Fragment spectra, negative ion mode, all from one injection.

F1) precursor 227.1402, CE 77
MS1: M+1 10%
227.1408: 100 precursor
194.0203: 16
183.1508: 39 C10H19N2O-
130.0876: 26 C6H12NO2-
91.0734: 17
61.9885: 24
Assignment: Ion formula C11H19N2O3-; adduct and structure open. Class: Carboxylic acids and derivatives. It comes off at 328 s.

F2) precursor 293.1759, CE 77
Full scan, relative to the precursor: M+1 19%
288.8871: 5
236.1054: 53 C13H16O4-•
221.1547: 100 C14H21O2-
220.1472: 42 C14H20O2-•
210.7640: 6
71.0142: 5 C3H3O2-
Assignment: Formula only (level 4): ion C17H25O4-; adduct uncertain. It comes off at 329 s.

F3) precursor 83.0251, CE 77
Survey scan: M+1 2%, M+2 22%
83.0252: 100 precursor
74.9633: 8
41.0146: 44
40.0194: 10 C2H2N-
Assignment: Ion formula C3H3N2O-; adduct and structure open. It comes off at 329 s.
Ranked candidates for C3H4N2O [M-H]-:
  28% 1,3-Dihydroimidazol-2-one, O=c1[nH]cc[nH]1
  5% Cyanoacetamide, N#CCC(N)=O
  4% 4H-1,3-oxazol-5-imine, N=C1CN=CO1
  63% not listed

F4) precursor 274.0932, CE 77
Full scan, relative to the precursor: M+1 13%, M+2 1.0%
274.0938: 48 precursor
238.8443: 4
232.0837: 5 C9H14NO6-
202.0728: 7 C8H12NO5-
112.0402: 5 C5H6NO2-
100.0405: 10 C4H6NO2-
89.0245: 100 C3H5O3-
71.0141: 8 C3H3O2-
58.0300: 13 C2H4NO-
Assignment: Likely formula C11H17NO7 ([M-H]-, ion C11H16NO7-). It comes off at 332 s.
Ranked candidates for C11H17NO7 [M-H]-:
  43% CC(O)=NC1C2OCC(O2)C(O)C1OC(C)C(=O)O
  6% CC(=O)NC1C2COC(O2)C(O)C1OC(C)C(=O)O
  51% not listed

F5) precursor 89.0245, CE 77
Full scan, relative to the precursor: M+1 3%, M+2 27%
89.0245: 100 precursor
87.0299: 10
51.9566: 11
43.0189: 53 C2H3O-
42.9717: 12
Assignment: Ion formula C3H5O3-; adduct and structure open. It comes off at 332 s.

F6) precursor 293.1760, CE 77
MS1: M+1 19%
293.1750: 5 precursor
236.1051: 52 C13H16O4-•
221.1546: 100 C14H21O2-
220.1469: 50 C14H20O2-•
192.1161: 8
187.0285: 5
169.1918: 5
Assignment: Formula only (level 4): ion C17H25O4-; adduct uncertain. It comes off at 336 s.

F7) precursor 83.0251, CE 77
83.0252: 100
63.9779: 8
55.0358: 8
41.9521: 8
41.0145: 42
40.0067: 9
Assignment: Ion formula C3H3N2O-; adduct and structure open. It comes off at 344 s.
Ranked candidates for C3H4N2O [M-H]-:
  28% 1,3-Dihydroimidazol-2-one, O=c1[nH]cc[nH]1
  4% Cyanoacetamide, N#CCC(N)=O
  3% 4H-1,3-oxazol-5-imine, N=C1CN=CO1
  65% not listed

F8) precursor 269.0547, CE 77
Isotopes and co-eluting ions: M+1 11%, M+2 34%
219.1625: 20
219.1319: 19
143.0459: 100 C5H7N2O3-
74.0437: 20
Assignment: Ion formula C8H14ClN2O6-; adduct and structure open. Another ion of the same compound would help confirm this. It comes off at 348 s.

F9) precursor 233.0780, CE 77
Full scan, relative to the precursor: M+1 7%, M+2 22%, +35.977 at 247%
214.9150: 17
165.2132: 15
143.0465: 100 C5H7N2O3-
125.0363: 22 C5H5N2O2-
115.0517: 45 C4H7N2O2-
59.0140: 23 C2H3O2-
Assignment: Ion formula C8H13N2O6-; adduct and structure open. It comes off at 350 s.

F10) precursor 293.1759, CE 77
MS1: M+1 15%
236.1051: 61 C13H16O4-•
221.1552: 100 C14H21O2-
220.1469: 58 C14H20O2-•
201.7872: 6
192.1160: 6
161.2090: 5
Assignment: Precursor ion composition C17H25O4-; no structure assigned. It comes off at 351 s.

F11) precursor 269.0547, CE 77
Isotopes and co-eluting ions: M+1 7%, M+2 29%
143.0464: 100 C5H7N2O3-
125.0360: 9 C5H5N2O2-
115.0518: 12 C4H7N2O2-
101.0359: 9 C3H5N2O2-
Assignment: Ion formula C8H14ClN2O6-; adduct and structure open. Another ion of the same compound would help confirm this. It comes off at 356 s.

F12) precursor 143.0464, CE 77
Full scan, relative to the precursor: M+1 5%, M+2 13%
115.0518: 74 C4H7N2O2-
87.0565: 65 C3H7N2O-
59.0140: 100 C2H3O2-
44.0143: 54 CH2NO-
41.9986: 69 CNO-
Assignment: Ion formula C5H7N2O3-; adduct and structure open. It comes off at 357 s.

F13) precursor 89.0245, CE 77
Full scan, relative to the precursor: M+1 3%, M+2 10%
89.0245: 100 precursor
55.9092: 7
43.0190: 38 C2H3O-
41.0034: 10 C2HO-
Assignment: Ion formula C3H5O3-; adduct and structure open. It comes off at 358 s.

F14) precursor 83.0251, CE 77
83.0251: 100 precursor
68.0019: 12 C2N2O-•
42.9473: 7
41.0146: 40
40.0068: 11
Assignment: Likely formula C3H4N2O ([M-H]-, ion C3H3N2O-). It comes off at 363 s.
Ranked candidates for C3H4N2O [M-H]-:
  43% N-cyanoacetamide, CC(=O)NC#N
  57% not listed

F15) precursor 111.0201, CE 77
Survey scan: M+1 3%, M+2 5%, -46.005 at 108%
111.0199: 75 precursor
70.8981: 14
41.9986: 100 CNO-
41.0180: 14
Assignment: Ion formula C4H3N2O2-; adduct and structure open. It comes off at 363 s.

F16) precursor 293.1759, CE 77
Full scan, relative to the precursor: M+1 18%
263.8812: 6
236.1049: 64 C13H16O4-•
224.9431: 7
221.1545: 100 C14H21O2-
220.1473: 57 C14H20O2-•
199.9728: 7
Assignment: Formula only (level 4): ion C17H25O4-; adduct uncertain. It comes off at 365 s.

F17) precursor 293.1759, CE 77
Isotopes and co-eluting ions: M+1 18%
236.1063: 60 C13H16O4-•
221.1546: 100 C14H21O2-
220.1708: 8
220.1465: 59 C14H20O2-•
193.1602: 11 C13H21O-
85.9588: 8
80.9008: 8
Assignment: Level 4: C17H25O4-. It comes off at 368 s.

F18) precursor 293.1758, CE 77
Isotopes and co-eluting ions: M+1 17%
236.1054: 52 C13H16O4-•
221.1548: 100 C14H21O2-
220.1474: 52 C14H20O2-•
192.1159: 10 C12H16O2-•
148.0530: 6
Assignment: Level 4: C17H25O4-. It comes off at 372 s.

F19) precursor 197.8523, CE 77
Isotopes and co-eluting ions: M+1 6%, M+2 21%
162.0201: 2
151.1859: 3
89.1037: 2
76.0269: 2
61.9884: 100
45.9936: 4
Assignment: No confident match or formula. It comes off at 374 s.

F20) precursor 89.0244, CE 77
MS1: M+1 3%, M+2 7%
89.0245: 100 precursor
43.0190: 41 C2H3O-
41.0033: 8 C2HO-
Assignment: Ion formula C3H5O3-; adduct and structure open. It comes off at 374 s.

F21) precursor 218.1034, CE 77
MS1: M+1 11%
218.1028: 17 precursor
181.1249: 5
177.0690: 5
146.0825: 74 C6H12NO3- from *NC(=O)C(O)C(C)(C)CO
106.1262: 5
88.0406: 100 C3H6NO2-
86.1198: 6
80.9171: 9
71.0505: 20 C4H7O- from *C(C)(C)CO
71.0140: 13 C3H3O2-
59.0140: 13 C2H3O2- acetate or sugar cross-ring ion
Assignment: Level 2: pantothenic acid | C9H17NO5 | [M-H]- | C(O)(C(=O)NCCC(=O)O)C(C)(C)CO. It comes off at 375 s.

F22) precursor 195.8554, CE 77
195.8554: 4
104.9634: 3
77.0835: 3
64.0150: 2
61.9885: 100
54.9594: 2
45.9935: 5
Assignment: Unknown. It comes off at 376 s.

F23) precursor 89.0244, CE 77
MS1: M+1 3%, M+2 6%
89.0245: 100 precursor
43.0190: 33 C2H3O-
41.9776: 2
41.0033: 7 C2HO-
Assignment: Ion formula C3H5O3-; adduct and structure open. It comes off at 378 s.

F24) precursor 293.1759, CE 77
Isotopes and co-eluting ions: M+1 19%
236.1052: 55 C13H16O4-•
221.1549: 100 C14H21O2-
220.1477: 55 C14H20O2-•
141.9257: 6
81.9923: 6
71.0141: 6 C3H3O2-
Assignment: Precursor ion composition C17H25O4-; no structure assigned. It comes off at 379 s.

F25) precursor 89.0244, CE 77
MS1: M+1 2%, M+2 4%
89.0246: 100 precursor
48.9326: 3
43.0190: 35 C2H3O-
41.0033: 8 C2HO-
Assignment: Ion formula C3H5O3-; adduct and structure open. It comes off at 381 s.

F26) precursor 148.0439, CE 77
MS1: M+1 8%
138.1661: 5
103.9570: 5
61.9885: 5
60.0074: 4
46.9961: 100 CH3S-
Assignment: [M-H]- of C5H11NO2S: Methionine, CSCCC(N)C(=O)O. Class: Carboxylic acids and derivatives. It comes off at 382 s.
Ranked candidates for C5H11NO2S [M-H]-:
  90% Methionine, CSCCC(N)C(=O)O
  10% not listed

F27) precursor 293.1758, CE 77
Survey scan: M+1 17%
236.1061: 70 C13H16O4-•
221.1546: 100 C14H21O2-
220.1464: 52 C14H20O2-•
84.9212: 7
69.9015: 9
Assignment: Ion formula C17H25O4-; adduct and structure open. It comes off at 383 s.

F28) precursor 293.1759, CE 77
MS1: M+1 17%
236.1063: 50 C13H16O4-•
221.1546: 100 C14H21O2-
220.1466: 35 C14H20O2-•
192.1159: 12 C12H16O2-•
154.1277: 7
53.9449: 7
Assignment: Ion C17H25O4-; neutral C15H22O2, RDBE 5; structure open. It comes off at 387 s.

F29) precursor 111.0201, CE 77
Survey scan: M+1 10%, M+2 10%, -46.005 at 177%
111.0204: 47 precursor
90.0288: 12
85.0032: 13
41.9986: 100 CNO-
Assignment: Ion formula C4H3N2O2-; adduct and structure open. It comes off at 389 s.

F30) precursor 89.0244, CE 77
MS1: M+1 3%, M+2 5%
89.0245: 100 precursor
44.0477: 3
43.0190: 39 C2H3O-
41.0033: 7 C2HO-
Assignment: Ion formula C3H5O3-; adduct and structure open. It comes off at 392 s.

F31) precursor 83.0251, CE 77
83.0252: 100 precursor
68.0018: 9 C2N2O-•
41.0146: 32
40.0068: 11
Assignment: Likely formula C3H4N2O ([M-H]-, ion C3H3N2O-). It comes off at 392 s.
Ranked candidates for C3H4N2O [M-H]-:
  43% N-cyanoacetamide, CC(=O)NC#N
  57% not listed

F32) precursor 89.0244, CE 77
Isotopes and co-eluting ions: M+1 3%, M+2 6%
89.0245: 100 precursor
83.9684: 4
74.9617: 4
43.0189: 37 C2H3O-
41.0034: 5 C2HO-
Assignment: Ion formula C3H5O3-; adduct and structure open. It comes off at 399 s.

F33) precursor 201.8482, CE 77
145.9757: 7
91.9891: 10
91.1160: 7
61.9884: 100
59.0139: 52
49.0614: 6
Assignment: No annotation. It comes off at 400 s.

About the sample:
Species: Escherichia coli
MS platform: Thermo Orbitrap Exploris 240
Strain: clinical isolate
Time: 4 h
Dose: 4x MIC
Material: bacterial cell pellet
Dataset: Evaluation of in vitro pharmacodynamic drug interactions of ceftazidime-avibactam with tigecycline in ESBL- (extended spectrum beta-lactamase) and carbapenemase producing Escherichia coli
